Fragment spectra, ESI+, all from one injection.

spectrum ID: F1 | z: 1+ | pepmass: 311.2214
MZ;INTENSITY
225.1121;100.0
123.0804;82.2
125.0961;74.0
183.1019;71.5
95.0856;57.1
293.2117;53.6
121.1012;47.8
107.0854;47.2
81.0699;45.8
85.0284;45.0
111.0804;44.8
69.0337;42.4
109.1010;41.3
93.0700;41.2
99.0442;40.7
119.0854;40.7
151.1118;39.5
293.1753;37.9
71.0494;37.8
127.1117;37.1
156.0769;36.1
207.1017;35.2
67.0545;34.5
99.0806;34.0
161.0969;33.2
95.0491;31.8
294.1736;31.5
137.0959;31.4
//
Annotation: Composition C18H31O4+; not identified further. It comes off at 3.8 min.
Peaks:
  293.2117 C18H29O3+ (H2O lost)
  225.1121 C12H17O4+ (C6H14 lost)
  183.1019 C10H15O3+ (C8H16O lost)
  161.0969 C11H13O+ (C7H18O3 lost)
  151.1118 C10H15O+ (C8H16O3 lost)
  137.0959 C9H13O+ (C9H18O3 lost)
  127.1117 C8H15O+ (C10H16O3 lost)
  125.0961 C8H13O+ (C10H18O3 lost)
  123.0804 C8H11O+ (C10H20O3 lost)
  121.1012 C9H13+ (C9H18O4 lost)
  119.0854 C9H11+ (C9H20O4 lost)
  111.0804 C7H11O+
  109.1010 C8H13+
  107.0854 C8H11+
  99.0806 C6H11O+
  99.0442 C5H7O2+
  95.0856 C7H11+
  95.0491 C6H7O+
  93.0700 C7H9+
  85.0284 C4H5O2+
  81.0699 C6H9+
  71.0494 C4H7O+
  69.0337 C4H5O+
  67.0545 C5H7+

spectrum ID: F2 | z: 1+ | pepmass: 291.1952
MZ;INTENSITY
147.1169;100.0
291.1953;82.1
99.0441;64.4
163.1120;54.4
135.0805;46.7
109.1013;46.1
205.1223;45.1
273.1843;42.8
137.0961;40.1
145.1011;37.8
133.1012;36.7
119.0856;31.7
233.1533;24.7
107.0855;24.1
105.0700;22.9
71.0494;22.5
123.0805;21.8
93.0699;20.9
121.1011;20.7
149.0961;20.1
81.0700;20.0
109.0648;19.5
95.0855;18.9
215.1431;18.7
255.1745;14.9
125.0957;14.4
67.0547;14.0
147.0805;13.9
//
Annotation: Ion C18H27O3+, likely [M+H]+ of C18H26O3; structure open. It comes off at 3.7 min.
Peaks:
  291.1953 precursor
  273.1843 C18H25O2+ (H2O lost)
  255.1745 C18H23O+ (2 H2O lost)
  233.1533 C15H21O2+ (C3H6O lost)
  215.1431 C15H19O+ (C3H8O2 lost)
  205.1223 C13H17O2+ (C5H10O lost)
  163.1120 C11H15O+ (C7H12O2 lost)
  149.0961 C10H13O+ (C8H14O2 lost)
  147.1169 C11H15+ (C7H12O3 lost)
  147.0805 C10H11O+ (C8H16O2 lost)
  145.1011 C11H13+ (C7H14O3 lost)
  137.0961 C9H13O+ (C9H14O2 lost)
  135.0805 C9H11O+ (C9H16O2 lost)
  133.1012 C10H13+ (C8H14O3 lost)
  125.0957 C8H13O+ (C10H14O2 lost)
  123.0805 C8H11O+ (C10H16O2 lost)
  121.1011 C9H13+ (C9H14O3 lost)
  119.0856 C9H11+ (C9H16O3 lost)
  109.1013 C8H13+ (C10H14O3 lost)
  109.0648 C7H9O+ (C11H18O2 lost)
  107.0855 C8H11+ (C10H16O3 lost)
  105.0700 C8H9+ (C10H18O3 lost)
  99.0441 C5H7O2+ (C13H20O lost)
  95.0855 C7H11+ (C11H16O3 lost)
  93.0699 C7H9+ (C11H18O3 lost)
  81.0700 C6H9+
  71.0494 C4H7O+
  67.0547 C5H7+

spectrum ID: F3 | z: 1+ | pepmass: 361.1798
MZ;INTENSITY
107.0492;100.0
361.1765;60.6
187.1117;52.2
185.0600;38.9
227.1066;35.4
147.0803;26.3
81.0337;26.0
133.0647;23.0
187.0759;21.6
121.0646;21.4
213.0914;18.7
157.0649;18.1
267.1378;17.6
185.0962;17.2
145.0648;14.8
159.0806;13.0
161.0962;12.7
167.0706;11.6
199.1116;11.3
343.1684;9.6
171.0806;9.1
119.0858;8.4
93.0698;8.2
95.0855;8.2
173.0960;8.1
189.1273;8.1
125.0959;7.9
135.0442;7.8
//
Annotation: Unknown. It comes off at 3.8 min.

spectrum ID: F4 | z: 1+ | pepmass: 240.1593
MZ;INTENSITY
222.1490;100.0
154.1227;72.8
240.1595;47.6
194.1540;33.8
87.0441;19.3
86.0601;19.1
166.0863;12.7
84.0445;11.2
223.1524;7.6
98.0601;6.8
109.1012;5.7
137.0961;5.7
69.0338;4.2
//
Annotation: Ion C13H22NO3+, likely [M+H]+ of C13H21NO3; structure open. It comes off at 3.6 min.
Peaks:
  240.1595 precursor
  222.1490 C13H20NO2+ (H2O lost)
  194.1540 C12H20NO+ (CH2O2 lost)
  166.0863 C9H12NO2+ (C4H10O lost)
  154.1227 C9H16NO+ (C4H6O2 lost)
  137.0961 C9H13O+ (C4H9NO2 lost)
  109.1012 C8H13+ (C5H9NO3 lost)
  98.0601 C5H8NO+ (C8H14O2 lost)
  87.0441 C4H7O2+ (C9H15NO lost)
  86.0601 C4H8NO+ (C9H14O2 lost)
  84.0445 C4H6NO+ (C9H16O2 lost)
  69.0338 C4H5O+ (C9H17NO2 lost)

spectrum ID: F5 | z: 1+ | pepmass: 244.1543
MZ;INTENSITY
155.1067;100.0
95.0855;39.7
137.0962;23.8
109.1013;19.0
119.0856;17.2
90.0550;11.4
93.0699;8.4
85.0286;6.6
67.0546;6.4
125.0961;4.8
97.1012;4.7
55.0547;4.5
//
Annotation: Composition C12H22NO4+; not identified further. It comes off at 3.7 min.
Peaks:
  155.1067 C9H15O2+ (C3H7NO2 lost)
  137.0962 C9H13O+ (C3H9NO3 lost)
  125.0961 C8H13O+ (C4H9NO3 lost)
  119.0856 C9H11+ (C3H11NO4 lost)
  109.1013 C8H13+ (C4H9NO4 lost)
  97.1012 C7H13+ (C5H9NO4 lost)
  95.0855 C7H11+ (C5H11NO4 lost)
  93.0699 C7H9+ (C5H13NO4 lost)
  90.0550 C3H8NO2+ (C9H14O2 lost)
  85.0286 C4H5O2+ (C8H17NO2 lost)
  67.0546 C5H7+ (C7H15NO4 lost)
  55.0547 C4H7+ (C8H15NO4 lost)

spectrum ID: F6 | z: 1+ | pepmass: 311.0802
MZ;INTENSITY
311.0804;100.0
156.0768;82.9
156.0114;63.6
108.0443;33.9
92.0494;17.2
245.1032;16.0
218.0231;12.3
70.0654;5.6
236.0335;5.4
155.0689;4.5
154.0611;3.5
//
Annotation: Sulfadimethoxine, C12H14N4O4S, [M+H]+, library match (level 2). SMILES c1(NS(=O)(=O)c2ccc(N)cc2)cc(OC)nc(OC)n1 The spectrum does not separate it from Sulfadoxine (COc1ncnc(NS(=O)(=O)c2ccc(N)cc2)c1OC). (Benzenoids > Benzene and substituted derivatives). It comes off at 3.6 min.
Peaks:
  311.0804 precursor
  245.1032 C12H13N4O2+ (H2O2S lost)
  218.0231 C6H8N3O4S+ (C6H7N lost)
  156.0768 C6H10N3O2+ (C6H5NO2S lost)
  156.0114 C6H6NO2S+ (C6H9N3O2 lost)
  154.0611 C6H8N3O2+ (C6H7NO2S lost)
  108.0443 C6H6NO+
  92.0494 C6H6N+

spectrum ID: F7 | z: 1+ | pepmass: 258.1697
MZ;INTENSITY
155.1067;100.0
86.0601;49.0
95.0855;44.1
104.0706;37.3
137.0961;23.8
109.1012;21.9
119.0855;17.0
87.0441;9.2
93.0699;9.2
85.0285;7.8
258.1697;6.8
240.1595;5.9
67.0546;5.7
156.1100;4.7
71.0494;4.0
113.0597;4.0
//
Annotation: Ion C13H24NO4+, likely [M+H]+ of C13H23NO4; structure open. It comes off at 3.6 min.
Peaks:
  258.1697 precursor
  240.1595 C13H22NO3+ (H2O lost)
  155.1067 C9H15O2+ (C4H9NO2 lost)
  137.0961 C9H13O+ (C4H11NO3 lost)
  119.0855 C9H11+ (C4H13NO4 lost)
  113.0597 C6H9O2+ (C7H15NO2 lost)
  109.1012 C8H13+ (C5H11NO4 lost)
  104.0706 C4H10NO2+ (C9H14O2 lost)
  95.0855 C7H11+ (C6H13NO4 lost)
  93.0699 C7H9+ (C6H15NO4 lost)
  87.0441 C4H7O2+ (C9H17NO2 lost)
  86.0601 C4H8NO+ (C9H16O3 lost)
  85.0285 C4H5O2+ (C9H19NO2 lost)
  71.0494 C4H7O+ (C9H17NO3 lost)
  67.0546 C5H7+ (C8H17NO4 lost)

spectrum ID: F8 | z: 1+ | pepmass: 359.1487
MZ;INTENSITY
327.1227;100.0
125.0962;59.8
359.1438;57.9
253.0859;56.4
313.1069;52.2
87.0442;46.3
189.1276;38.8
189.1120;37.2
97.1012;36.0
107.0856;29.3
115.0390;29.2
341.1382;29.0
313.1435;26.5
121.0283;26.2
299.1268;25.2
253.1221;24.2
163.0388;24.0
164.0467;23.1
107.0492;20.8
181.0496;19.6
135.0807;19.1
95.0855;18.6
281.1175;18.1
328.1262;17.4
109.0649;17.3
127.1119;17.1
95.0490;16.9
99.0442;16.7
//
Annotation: No confident match or formula. It comes off at 3.8 min.

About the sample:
Acquired on: Q Exactive
Study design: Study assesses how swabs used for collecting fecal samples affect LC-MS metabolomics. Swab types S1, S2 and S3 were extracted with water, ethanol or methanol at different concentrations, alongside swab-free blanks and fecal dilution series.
Method: C18 RP-UHPLC Q Exactive positive
Run type: blank
Project: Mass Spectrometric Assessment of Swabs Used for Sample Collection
